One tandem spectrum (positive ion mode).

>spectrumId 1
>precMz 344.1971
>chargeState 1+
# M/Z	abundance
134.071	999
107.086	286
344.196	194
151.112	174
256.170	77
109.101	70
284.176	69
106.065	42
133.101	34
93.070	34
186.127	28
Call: Likely formula C19H25N3O3 ([M+H]+, ion C19H26N3O3+). Confidence 0.79. Elutes at 557 s.
Peak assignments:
- 106.065 C7H8N+
- 107.086 C8H11+
- 109.101 C8H13+
- 134.071 C7H8N3+
- 151.112 C10H15O+
- 256.170 C17H22NO+ loss of C2H4N2O2
- 284.176 C17H22N3O+ loss of C2H4O2
- 344.196 C19H26N3O3+ (precursor)

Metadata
Source given for the study: environmental samples
Mass spectrometer: Q Exactive
Setting: coral reef
Material: reef water dissolved organic matter
Study: Moorea2021 Diel PearlJam Recharge
